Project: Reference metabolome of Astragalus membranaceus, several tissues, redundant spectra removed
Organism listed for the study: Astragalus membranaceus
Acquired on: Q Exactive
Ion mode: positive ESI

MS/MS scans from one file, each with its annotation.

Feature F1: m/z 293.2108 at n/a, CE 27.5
HIGH: 275.2005 [C18H27O2+] / 293.2108 [C18H29O3+ precursor]
MID: 67.0551 [C5H7+] / 69.0707 [C5H9+] / 81.0707 [C6H9+] / 93.0705 [C7H9+] / 95.0860 [C7H11+] / 105.0704 [C8H9+] / 107.0859 [C8H11+] / 119.0858 [C9H11+] / 133.1011 [C10H13+] / 145.1011 [C11H13+] / 147.1169 [C11H15+] / 257.1899 [C18H25O+]
Call: Likely formula C18H28O3 ([M+H]+, ion C18H29O3+).

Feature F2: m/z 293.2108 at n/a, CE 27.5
HIGH: 81.0706 [C6H9+] / 95.0497 [C6H7O+] / 107.0861 [C8H11+] / 275.2007 [C18H27O2+] / 293.2090 [C18H29O3+ precursor]
MID: 55.0552 [C4H7+] / 67.0552 [C5H7+] / 79.0549 [C6H7+] / 93.0704 [C7H9+] / 95.0861 [C7H11+] / 105.0706 [C8H9+] / 109.1018 [C8H13+] / 119.0858 [C9H11+] / 163.1117 [C11H15O+]
Call: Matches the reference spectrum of FA 18:3;O2: C18H30O4, ion [M+H-H2O]+.

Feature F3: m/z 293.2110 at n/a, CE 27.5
HIGH: 293.2110 [C18H29O3+ precursor]
LOW: 71.0863 [C5H11+] / 79.0550 [C6H7+] / 81.0708 [C6H9+] / 95.0495 [C6H7O+] / 95.0862 [C7H11+] / 99.0811 [C6H11O+] / 107.0865 [C8H11+] / 121.0652 [C8H9O+] / 151.1115 [C10H15O+] / 164.1196 [C11H16O+•]
Call: The ion is C18H29O3+.
Candidates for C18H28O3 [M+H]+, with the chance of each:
CCCCCc1ccc(C=CCCCCCCC(=O)O)o1 (in silico): 0.08
12,13(S)-EOTrE, CCC=CCC1OC1=CC=CCCCCCCCC(=O)O: 0.07
8-[5-[(E)-hex-1-enyl]furan-2-yl]octanoic acid, CCCCC=Cc1ccc(CCCCCCCC(=O)O)o1: 0.05
something else: 0.80

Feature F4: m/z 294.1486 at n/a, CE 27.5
HIGH: 279.1253 [C18H17NO2+•] / 294.1485 [C19H20NO2+ precursor]
Call: Likely formula C19H19NO2 ([M+H]+, ion C19H20NO2+).
Candidates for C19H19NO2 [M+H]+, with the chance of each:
Dehydronuciferine, COc1cc2c3c(cc4ccccc4c3c1OC)N(C)CC2: 0.15
something else: 0.85

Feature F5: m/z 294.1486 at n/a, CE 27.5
HIGH: 279.1253 [C18H17NO2+•] / 294.1485 [C19H20NO2+ precursor]
Call: Likely formula C19H19NO2 ([M+H]+, ion C19H20NO2+).
Candidates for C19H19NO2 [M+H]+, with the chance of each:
Dehydronuciferine, COc1cc2c3c(cc4ccccc4c3c1OC)N(C)CC2: 0.15
something else: 0.85

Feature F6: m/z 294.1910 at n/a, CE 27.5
HIGH: 55.0552 [C4H7+] / 59.0501 [C3H7O+] / 67.0551 [C5H7+] / 71.0499 [C4H7O+] / 79.0550 [C6H7+] / 81.0705 [C6H9+] / 83.0863 [C6H11+] / 87.0447 [C4H7O2+] / 97.1017 [C7H13+] / 99.0445 [C5H7O2+] / 107.0859 [C8H11+] / 125.0963 [C8H13O+] / 277.2160
MID: 85.0291 [C4H5O2+]
Call: Likely formula C13H24O6 ([M+NH4]+, ion C13H28NO6+).

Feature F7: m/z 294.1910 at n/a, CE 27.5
HIGH: 59.0501 [C3H7O+] / 87.0447 [C4H7O2+]
MID: 55.0552 [C4H7+] / 67.0552 [C5H7+] / 71.0501 [C4H7O+] / 81.0706 [C6H9+] / 83.0862 [C6H11+] / 95.0495 [C6H7O+] / 97.1017 [C7H13+] / 107.0860 [C8H11+] / 109.1016 [C8H13+] / 125.0965 [C8H13O+] / 179.1432 [C12H19O+] / 277.2162
Call: Likely formula C13H24O6 ([M+NH4]+, ion C13H28NO6+).

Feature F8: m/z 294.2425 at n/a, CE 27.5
HIGH: 57.0345 [C3H5O+] / 67.0551 [C5H7+] / 79.0549 [C6H7+] / 81.0706 [C6H9+] / 83.0498 [C5H7O+] / 93.0704 [C7H9+] / 95.0860 [C7H11+] / 107.0860 [C8H11+] / 119.0858 [C9H11+] / 121.1015 [C9H13+] / 135.1169 [C10H15+] / 259.2051 [C18H27O+] / 277.2162 [C18H29O2+] / 294.2431 [C18H32NO2+ precursor]
Call: Tentative composition C18H32NO2+.

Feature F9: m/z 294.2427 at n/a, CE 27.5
HIGH: 67.0552 [C5H7+] / 71.0864 [C5H11+] / 79.0550 [C6H7+] / 81.0706 [C6H9+] / 93.0706 [C7H9+] / 95.0860 [C7H11+] / 107.0860 [C8H11+] / 109.1015 [C8H13+] / 121.1013 [C9H13+] / 135.1163 [C10H15+] / 151.1116 [C10H15O+] / 170.1172 [C9H16NO2+] / 277.2163 [C18H29O2+] / 294.2427 [C18H32NO2+ precursor]
Call: The ion is C18H32NO2+.

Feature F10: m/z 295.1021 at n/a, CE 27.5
HIGH: 69.0343 [C4H5O+] / 85.0291 [C4H5O2+] / 87.0447 [C4H7O2+] / 97.0290 [C5H5O2+] / 115.0393 [C5H7O3+] / 133.0497 [C5H9O4+]
MID: 57.0345 [C3H5O+] / 59.0501 [C3H7O+] / 81.0342 [C5H5O+] / 99.0445 [C5H7O2+] / 103.0393 [C4H7O3+] / 127.0390 [C6H7O3+] / 145.0496 [C6H9O4+] / 169.0497 [C8H9O4+]
Call: The ion is C11H19O9+.

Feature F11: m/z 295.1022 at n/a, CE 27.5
HIGH: 69.0344 [C4H5O+] / 85.0291 [C4H5O2+] / 87.0447 [C4H7O2+] / 97.0290 [C5H5O2+] / 115.0394 [C5H7O3+] / 133.0497 [C5H9O4+]
MID: 57.0345 [C3H5O+] / 59.0501 [C3H7O+] / 81.0343 [C5H5O+] / 99.0448 [C5H7O2+] / 103.0396 [C4H7O3+] / 127.0390 [C6H7O3+] / 145.0496 [C6H9O4+] / 277.0913 [C11H17O8+]
Call: The ion is C11H19O9+.

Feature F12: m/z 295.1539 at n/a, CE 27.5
HIGH: 149.0234 [C8H5O3+]
MID: 55.0552 [C4H7+] / 57.0708 [C4H9+] / 277.1432 [C16H21O4+]
LOW: 175.0752 [C11H11O2+] / 203.0702
Call: Likely formula C16H22O5 ([M+H]+, ion C16H23O5+). Class: Benzene and substituted derivatives.

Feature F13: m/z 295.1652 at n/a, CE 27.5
HIGH: 136.0758 [C8H10NO+]
MID: 91.0548 [C7H7+] / 119.0494 [C8H7O+] / 295.1649 [C15H23N2O4+ precursor]
LOW: 86.0970 [C5H12N+]
Call: H-Tyr-Leu-OH, CC(C)CC(NC(=O)C(N)Cc1ccc(O)cc1)C(=O)O or a close isomer (C15H22N2O4, [M+H]+). Class: Carboxylic acids and derivatives.
Candidates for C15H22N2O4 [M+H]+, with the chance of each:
H-Tyr-Leu-OH, CC(C)CC(NC(=O)C(N)Cc1ccc(O)cc1)C(=O)O: 0.40
H-Tyr-Ile-OH, CCC(C)C(NC(=O)C(N)Cc1ccc(O)cc1)C(=O)O: 0.09
something else: 0.51

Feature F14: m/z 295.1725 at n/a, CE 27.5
HIGH: 69.0707 [C5H9+] / 105.0703 [C8H9+] / 133.0648 [C9H9O+] / 134.0727 [C9H10O+•] / 135.0805 [C9H11O+] / 151.0754 [C9H11O2+] / 165.0369 [C9H9OS+] / 254.2478 / 277.1617 [C17H25OS+] / 295.1727 [C17H27O2S+ precursor]
MID: 57.0708 [C4H9+] / 71.0863 [C5H11+] / 83.0863 [C6H11+] / 179.0527 [C10H11OS+]
Call: The ion is C17H27O2S+.

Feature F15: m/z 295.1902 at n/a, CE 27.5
HIGH: 137.0598 [C8H9O2+] / 277.1797 [C17H25O3+]
MID: 81.0706 [C6H9+] / 111.0444 [C6H7O2+] / 249.1846 [C16H25O2+] / 295.1914 [C17H27O4+ precursor]
LOW: 95.0862 [C7H11+] / 149.0963 [C10H13O+] / 161.0965 [C11H13O+] / 231.1740 [C16H23O+] / 278.2198
Call: Likely formula C17H26O4 ([M+H]+, ion C17H27O4+).

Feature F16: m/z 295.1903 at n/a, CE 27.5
HIGH: 137.0599 [C8H9O2+] / 277.1798 [C17H25O3+]
MID: 81.0706 [C6H9+] / 111.0445 [C6H7O2+] / 249.1848 [C16H25O2+] / 295.1902 [C17H27O4+ precursor]
LOW: 109.0655 [C7H9O+] / 161.0965 [C11H13O+] / 203.1801 [C15H23+] / 231.1747 [C16H23O+]
Call: Likely formula C17H26O4 ([M+H]+, ion C17H27O4+).

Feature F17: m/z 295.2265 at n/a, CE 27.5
HIGH: 67.0551 [C5H7+] / 71.0863 [C5H11+] / 81.0705 [C6H9+] / 83.0862 [C6H11+] / 93.0704 [C7H9+] / 95.0860 [C7H11+] / 107.0859 [C8H11+] / 111.0810 [C7H11O+] / 147.1174 [C11H15+] / 151.1119 [C10H15O+] / 277.2158 [C18H29O2+] / 295.2260 [C18H31O3+ precursor]
MID: 55.0552 [C4H7+] / 79.0551 [C6H7+]
Call: The ion is C18H31O3+.

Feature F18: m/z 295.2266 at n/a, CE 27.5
HIGH: 55.0552 [C4H7+] / 67.0551 [C5H7+] / 69.0707 [C5H9+] / 71.0863 [C5H11+] / 79.0550 [C6H7+] / 81.0706 [C6H9+] / 83.0862 [C6H11+] / 93.0704 [C7H9+] / 95.0861 [C7H11+] / 107.0860 [C8H11+] / 151.1117 [C10H15O+] / 277.2162 [C18H29O2+] / 295.2252 [C18H31O3+ precursor]
MID: 111.0808
Call: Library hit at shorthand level: FA 18:3;O | C18H30O3 | [M+H]+. The places of the oxygens and of any double bond are not determined.

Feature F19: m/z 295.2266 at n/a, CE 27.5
HIGH: 67.0551 [C5H7+] / 81.0707 [C6H9+] / 93.0704 [C7H9+] / 133.0650 [C9H9O+] / 277.2163 [C18H29O2+] / 295.2253 [C18H31O3+ precursor]
MID: 55.0552 [C4H7+] / 69.0708 [C5H9+] / 79.0550 [C6H7+] / 83.0862 [C6H11+] / 91.0551 [C7H7+] / 95.0861 [C7H11+] / 105.0705 [C8H9+] / 107.0861 [C8H11+]
Call: The ion is C18H31O3+.

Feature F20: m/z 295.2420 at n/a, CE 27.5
HIGH: 145.1013 [C11H13+] / 171.1167 [C13H15+] / 295.2420 [C22H31+ precursor]
MID: 81.0706 [C6H9+] / 95.0861 [C7H11+] / 107.0860 [C8H11+] / 109.1016 [C8H13+] / 119.0859 [C9H11+] / 121.1015 [C9H13+] / 157.1012 [C12H13+] / 159.1167 [C12H15+] / 173.1328 [C13H17+] / 185.1328 [C14H17+] / 199.1484 [C15H19+]
Call: The ion is C22H31+.

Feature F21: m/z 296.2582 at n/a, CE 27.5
HIGH: 57.0709 [C4H9+] / 67.0552 [C5H7+] / 81.0706 [C6H9+] / 85.0655 [C5H9O+] / 95.0861 [C7H11+] / 109.1016 [C8H13+] / 279.2317 [C18H31O2+] / 296.2587 [C18H34NO2+ precursor]
MID: 55.0551 [C4H7+] / 69.0706 [C5H9+] / 93.0705 [C7H9+] / 113.0965 [C7H13O+] / 123.1170 [C9H15+] / 161.1330 [C12H17+]
Call: The ion is C18H34NO2+.

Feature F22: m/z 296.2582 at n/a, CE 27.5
HIGH: 67.0551 [C5H7+] / 71.0864 [C5H11+] / 81.0706 [C6H9+] / 95.0861 [C7H11+] / 99.0809 [C6H11O+] / 109.1016 [C8H13+] / 279.2321 [C18H31O2+] / 296.2585 [C18H34NO2+ precursor]
MID: 83.0862 [C6H11+] / 93.0705 [C7H9+] / 111.0806 [C7H11O+] / 121.1013 [C9H13+] / 123.1171 [C9H15+] / 147.1171 [C11H15+]
Call: The ion is C18H34NO2+.

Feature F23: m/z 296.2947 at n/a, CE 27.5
HIGH: 57.0709 [C4H9+] / 69.0708 [C5H9+] / 81.0706 [C6H9+] / 83.0862 [C6H11+] / 95.0861 [C7H11+] / 97.1018 [C7H13+] / 296.2946 [C19H38NO+ precursor]
MID: 55.0552 [C4H7+] / 67.0550 [C5H7+] / 71.0863 [C5H11+] / 109.1019 [C8H13+] / 135.1171 [C10H15+] / 279.2316 / 279.2681 [C19H35O+]
Call: The ion is C19H38NO+. Class: Fatty Acyls.

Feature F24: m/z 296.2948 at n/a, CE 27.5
HIGH: 57.0708 [C4H9+] / 69.0707 [C5H9+] / 81.0706 [C6H9+] / 83.0863 [C6H11+] / 95.0861 [C7H11+] / 97.1017 [C7H13+] / 296.2947 [C19H38NO+ precursor]
MID: 55.0552 [C4H7+] / 71.0863 [C5H11+] / 109.1015 [C8H13+] / 121.1015 [C9H13+] / 135.1169 [C10H15+] / 261.2574 [C19H33+] / 279.2682 [C19H35O+]
Call: The ion is C19H38NO+.

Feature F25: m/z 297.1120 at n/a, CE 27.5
HIGH: 265.0858 [C17H13O3+] / 282.0885 [C17H14O4+•] / 297.1120 [C18H17O4+ precursor]
MID: 191.0853 [C15H11+] / 205.0645 [C15H9O+] / 207.0806 [C15H11O+] / 209.0960 [C15H13O+] / 219.0803 [C16H11O+] / 222.0674 [C15H10O2+•] / 233.0597 [C16H9O2+] / 236.0833 / 237.0910 [C16H13O2+] / 255.1014 [C16H15O3+] / 267.0648 [C16H11O4+]
Call: The ion is C18H17O4+.

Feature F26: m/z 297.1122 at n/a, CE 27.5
HIGH: 265.0858 [C17H13O3+] / 282.0884 [C17H14O4+•] / 297.1120 [C18H17O4+ precursor]
MID: 179.0855 [C14H11+] / 191.0856 [C15H11+] / 205.0647 [C15H9O+] / 207.0807 [C15H11O+] / 209.0966 [C15H13O+] / 219.0801 [C16H11O+] / 222.0673 [C15H10O2+•] / 233.0599 [C16H9O2+] / 235.0747 / 236.0833 [C16H12O2+•] / 237.0909 [C16H13O2+]
Call: The ion is C18H17O4+.

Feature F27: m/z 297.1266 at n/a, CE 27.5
HIGH: 56.0505 [C3H6N+] / 104.0534 [C4H10NS+]
MID: 61.0116 [C2H5S+] / 120.0810 [C8H10N+ phenylalanine immonium] / 166.0862 [C9H12NO2+] / 249.1237 [C13H17N2O3+] / 297.1286 [C14H21N2O3S+ precursor]
LOW: 74.0607 [C3H8NO+]
Call: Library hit: H-Met-Phe-OH; C14H20N2O3S; [M+H]+; CSCCC(N)C(=O)NC(Cc1ccccc1)C(=O)O.

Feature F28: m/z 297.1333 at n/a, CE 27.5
HIGH: 133.0650 [C9H9O+]
Call: Likely formula C15H20O6 ([M+H]+, ion C15H21O6+).

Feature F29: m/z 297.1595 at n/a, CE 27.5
HIGH: 279.1489 [C18H19N2O+] / 297.1596 [C18H21N2O2+ precursor]
LOW: 67.0549 [C5H7+] / 81.0705 [C6H9+] / 93.0701 [C7H9+] / 95.0860 [C7H11+] / 159.0915 [C10H11N2+] / 182.0840 [C12H10N2+•] / 183.0676 / 196.0755 [C13H10NO+] / 251.1541 [C17H19N2+] / 252.1385 [C17H18NO+] / 280.1331 [C18H18NO2+]
Call: The ion is C18H21N2O2+.

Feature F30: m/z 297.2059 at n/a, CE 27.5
HIGH: 67.0551 [C5H7+] / 79.0551 [C6H7+] / 81.0705 [C6H9+] / 93.0705 [C7H9+] / 95.0861 [C7H11+] / 105.0702 [C8H9+] / 107.0859 [C8H11+] / 121.1017 [C9H13+] / 131.0855 [C10H11+] / 145.1014 [C11H13+] / 187.1485 [C14H19+] / 205.1587 [C14H21O+]
MID: 109.1016 [C8H13+] / 159.1170 [C12H15+]
Call: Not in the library, but it fragments like MG 18:3 offset by -56.0626 = -C4H8. Formula C17H28O4, [M+H]+. Probably C4H8 fewer (shorter chain); the site is not known. The link is tentative.

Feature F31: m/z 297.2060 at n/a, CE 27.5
HIGH: 67.0552 [C5H7+] / 79.0550 [C6H7+] / 81.0707 [C6H9+] / 93.0705 [C7H9+] / 95.0861 [C7H11+] / 105.0705 [C8H9+] / 107.0861 [C8H11+] / 121.1014 [C9H13+] / 131.0856 [C10H11+] / 145.1012 [C11H13+] / 187.1483 [C14H19+] / 205.1589 [C14H21O+]
MID: 91.0549 [C7H7+] / 109.1016 [C8H13+]
Call: Level 3: related to MG 18:3, with -C4H8 (-56.0626 Da). Formula C17H28O4, [M+H]+. Probably C4H8 fewer (shorter chain); the site is not known. The link is tentative.

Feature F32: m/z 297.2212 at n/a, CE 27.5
HIGH: 133.0650 [C9H9O+] / 185.1325 [C14H17+] / 279.2080 / 297.2209 [C21H29O+ precursor]
MID: 67.0552 [C5H7+] / 71.0863 [C5H11+] / 81.0706 [C6H9+] / 95.0861 [C7H11+] / 99.0809 [C6H11O+] / 105.0703 [C8H9+] / 121.1016 [C9H13+] / 133.1014 [C10H13+] / 147.1170 [C11H15+] / 159.1166 [C12H15+]
Call: The ion is C21H29O+.
Candidates, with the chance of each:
Alfaxalone, CC(=O)C1CCC2C3CCC4CC(O)CCC4(C)C3C(=O)CC12C as [M+H-2H2O]+: 0.16
17-alpha-Pregn-5-en-20-yne-3-beta,17-beta-diol, C#CC1(O)CCC2C3CC=C4CC(O)CCC4(C)C3CCC21C as [M+H-H2O]+: 0.04
CC(=O)C1=CCC2C3=CC=C4CCCCC4(C)C3CCC12C as [M+H]+: 0.04
Methyl dehydroabietate, COC(=O)C1(C)CCCC2(C)c3ccc(C(C)C)cc3CCC12 as [M+H-H2O]+: 0.04
3alpha-Ethynyl-3-hydroxy-5alpha-androstan-17-one, C#CC1(O)CCC2(C)C(CCC3C4CCC(=O)C4(C)CCC32)C1 as [M+H-H2O]+: 0.03
something else: 0.69

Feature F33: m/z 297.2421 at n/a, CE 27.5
HIGH: 55.0551 [C4H7+] / 67.0552 [C5H7+] / 69.0708 [C5H9+] / 79.0549 [C6H7+] / 81.0706 [C6H9+] / 83.0863 [C6H11+] / 93.0706 [C7H9+] / 95.0862 [C7H11+] / 97.1016 [C7H13+] / 107.0859 [C8H11+] / 109.1016 [C8H13+] / 121.1016 [C9H13+] / 279.2318 [C18H31O2+] / 297.2379
Call: The ion is C18H33O3+.
